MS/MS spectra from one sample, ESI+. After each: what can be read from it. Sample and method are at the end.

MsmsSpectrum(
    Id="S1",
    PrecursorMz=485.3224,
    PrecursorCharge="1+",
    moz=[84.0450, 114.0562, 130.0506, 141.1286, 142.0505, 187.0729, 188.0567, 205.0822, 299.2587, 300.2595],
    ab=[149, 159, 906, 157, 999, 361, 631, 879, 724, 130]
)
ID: Likely formula C25H44N2O7 ([M+H]+, ion C25H45N2O7+). Class: Carboxylic acids and derivatives. tR 6.1 min.
Fragment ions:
  84.0450 C4H6NO+
  114.0562 C5H8NO2+
  130.0506 C5H8NO3+
  141.1286 C9H17O+
  142.0505 C6H8NO3+
  187.0729 C7H11N2O4+
  188.0567 C7H10NO5+
  205.0822 C7H13N2O5+
  299.2587 C18H35O3+ (loss of C7H10N2O4)

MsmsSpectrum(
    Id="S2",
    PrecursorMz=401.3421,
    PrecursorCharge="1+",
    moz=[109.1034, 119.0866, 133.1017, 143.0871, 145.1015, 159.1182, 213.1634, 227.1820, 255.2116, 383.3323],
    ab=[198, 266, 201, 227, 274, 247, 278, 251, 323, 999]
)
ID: Ion formula C27H45O2+; adduct and structure open. Class: Steroids and steroid derivatives. tR 6.2 min.
Fragment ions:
  119.0866 C9H11+
  133.1017 C10H13+
  143.0871 C11H11+
  145.1015 C11H13+
  159.1182 C12H15+
  227.1820 C17H23+ (loss of C10H22O2)
  255.2116 C19H27+ (loss of C8H18O2)
  383.3323 C27H43O+ (loss of H2O)

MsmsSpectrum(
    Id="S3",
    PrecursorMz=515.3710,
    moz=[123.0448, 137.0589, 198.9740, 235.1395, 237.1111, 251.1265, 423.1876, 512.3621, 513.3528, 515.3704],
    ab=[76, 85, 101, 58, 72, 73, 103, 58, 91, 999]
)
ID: Unknown. tR 6.3 min.

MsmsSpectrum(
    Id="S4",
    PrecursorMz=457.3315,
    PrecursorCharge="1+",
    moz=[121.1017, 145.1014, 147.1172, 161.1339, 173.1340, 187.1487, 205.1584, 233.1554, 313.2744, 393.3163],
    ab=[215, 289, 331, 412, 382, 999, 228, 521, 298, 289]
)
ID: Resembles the [M+H]+ spectrum of Platanic acid (CC(=O)C1CCC2(C(=O)O)CCC3(C)C(CCC4C5(C)CCC(O)C(C)(C)C5CCC43C)C12, m/z 459.3469); the precursor differs by -H2. Likely C29H44O4, observed as [M+H]+. Treat the relationship as a lead only. tR 6.4 min.
Fragment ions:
  121.1017 C9H13+
  145.1014 C11H13+
  147.1172 C11H15+
  161.1339 C12H17+
  173.1340 C13H17+
  187.1487 C14H19+
  205.1584 C14H21O+
  233.1554 C15H21O2+
  393.3163 C28H41O+ (loss of CH2O2 + H2O)

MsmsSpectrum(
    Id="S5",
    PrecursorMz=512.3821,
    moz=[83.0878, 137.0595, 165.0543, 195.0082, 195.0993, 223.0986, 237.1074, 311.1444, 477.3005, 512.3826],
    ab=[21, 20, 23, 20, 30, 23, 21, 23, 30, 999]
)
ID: No confident match or formula. tR 6.6 min.

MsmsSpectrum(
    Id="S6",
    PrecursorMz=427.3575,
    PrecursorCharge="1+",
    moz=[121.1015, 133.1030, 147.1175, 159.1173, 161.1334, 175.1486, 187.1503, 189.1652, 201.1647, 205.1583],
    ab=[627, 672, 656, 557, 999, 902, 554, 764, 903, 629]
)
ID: Ion formula C29H47O2+; adduct and structure open. tR 6.6 min.
Fragment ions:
  121.1015 C9H13+
  133.1030 C10H13+
  147.1175 C11H15+
  159.1173 C12H15+
  161.1334 C12H17+
  175.1486 C13H19+
  187.1503 C14H19+
  189.1652 C14H21+
  201.1647 C15H21+

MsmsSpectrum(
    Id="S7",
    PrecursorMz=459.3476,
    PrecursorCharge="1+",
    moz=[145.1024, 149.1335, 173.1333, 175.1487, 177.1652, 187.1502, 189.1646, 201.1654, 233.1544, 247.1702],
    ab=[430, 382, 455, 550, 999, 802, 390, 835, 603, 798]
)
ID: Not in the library, but it fragments like ilexgeninA (CC1CCC2(C(=O)O)CCC3(C)C(=CCC4C5(C)CCC(O)C(C)(C(=O)O)C5CCC43C)C2C1(C)O) offset by -43.9898 = -CO2. Ion C29H47O4+, neutral C29H46O4. The link is tentative. tR 6.6 min.
Fragment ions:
  145.1024 C11H13+
  149.1335 C11H17+
  173.1333 C13H17+
  175.1487 C13H19+
  177.1652 C13H21+
  187.1502 C14H19+
  189.1646 C14H21+
  201.1654 C15H21+
  247.1702 C16H23O2+

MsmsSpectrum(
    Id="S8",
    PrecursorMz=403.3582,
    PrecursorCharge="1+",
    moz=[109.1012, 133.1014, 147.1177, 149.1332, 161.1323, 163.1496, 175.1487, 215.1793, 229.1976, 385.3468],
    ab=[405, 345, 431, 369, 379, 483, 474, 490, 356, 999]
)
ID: Ion formula C27H47O2+; adduct and structure open. Class: Steroids and steroid derivatives. tR 7.2 min.
Possible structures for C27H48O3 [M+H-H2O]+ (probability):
  CC(CO)CCCC(C)C1CCC2C3CCC4CC(O)CCC4(C)C3CC(O)C12C (in silico) (12%)
  CC(CO)CCCC(C)C1CC(O)C2C3CCC4CC(O)CCC4(C)C3CCC12C (4%)
  CC(CO)CCCC(C)C1CCC2C3CC(O)C4CC(O)CCC4(C)C3CCC12C (3%)
  CC(CO)CCCC(C)C1C(O)CC2C3CCC4CC(O)CCC4(C)C3CCC21C (3%)
  not listed (78%)
Fragment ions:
  109.1012 C8H13+
  133.1014 C10H13+
  147.1177 C11H15+
  149.1332 C11H17+
  161.1323 C12H17+
  163.1496 C12H19+
  175.1487 C13H19+
  215.1793 C16H23+ (loss of C11H24O2)
  229.1976 C17H25+ (loss of C10H22O2)
  385.3468 C27H45O+ (loss of H2O)

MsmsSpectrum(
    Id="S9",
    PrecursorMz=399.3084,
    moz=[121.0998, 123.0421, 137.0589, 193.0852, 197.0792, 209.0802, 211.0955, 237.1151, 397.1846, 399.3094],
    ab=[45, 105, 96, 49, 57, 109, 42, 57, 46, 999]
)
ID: Unknown. tR 7.6 min.

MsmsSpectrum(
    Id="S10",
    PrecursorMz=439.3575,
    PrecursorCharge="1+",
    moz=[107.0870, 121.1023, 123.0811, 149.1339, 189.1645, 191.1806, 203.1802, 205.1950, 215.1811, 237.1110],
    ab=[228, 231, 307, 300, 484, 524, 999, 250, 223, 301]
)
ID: Ion formula C30H47O2+; adduct and structure open. Class: Prenol lipids. tR 7.8 min.
Fragment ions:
  107.0870 C8H11+
  121.1023 C9H13+
  123.0811 C8H11O+
  149.1339 C11H17+
  189.1645 C14H21+
  191.1806 C14H23+
  203.1802 C15H23+
  205.1950 C15H25+
  215.1811 C16H23+

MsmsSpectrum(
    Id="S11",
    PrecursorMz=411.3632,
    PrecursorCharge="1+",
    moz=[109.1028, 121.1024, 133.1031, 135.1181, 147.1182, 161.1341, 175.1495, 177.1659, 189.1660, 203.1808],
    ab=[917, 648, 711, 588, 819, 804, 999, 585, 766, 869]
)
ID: Likely formula C29H46O ([M+H]+, ion C29H47O+). tR 8.0 min.
Possible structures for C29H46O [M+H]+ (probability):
  CC1(C)CCC2CCC3(C)C(=CCC4C5(C)CCC(=O)C(C)(C)C5CCC43C)C2C1 (29%)
  CC1CCC2(C)CCC3(C)C(=CCC4C5(C)CCC(=O)C(C)C5CCC43C)C2C1C (3%)
  not listed (68%)
Fragment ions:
  109.1028 C8H13+
  121.1024 C9H13+
  135.1181 C10H15+
  147.1182 C11H15+
  161.1341 C12H17+
  175.1495 C13H19+
  177.1659 C13H21+
  189.1660 C14H21+
  203.1808 C15H23+

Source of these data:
Sample origin: Ceratotherium simum simum
Acquired on: maXis
Study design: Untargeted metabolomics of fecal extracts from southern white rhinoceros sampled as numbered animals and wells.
Sample metadata: method: C18 RP-UHPLC, positive mode, Bruker maXis Impact; material: feces; extract: methanol
Data set: SD Zoo - TheWilds - Maxis
Keywords: Rhino, fecal
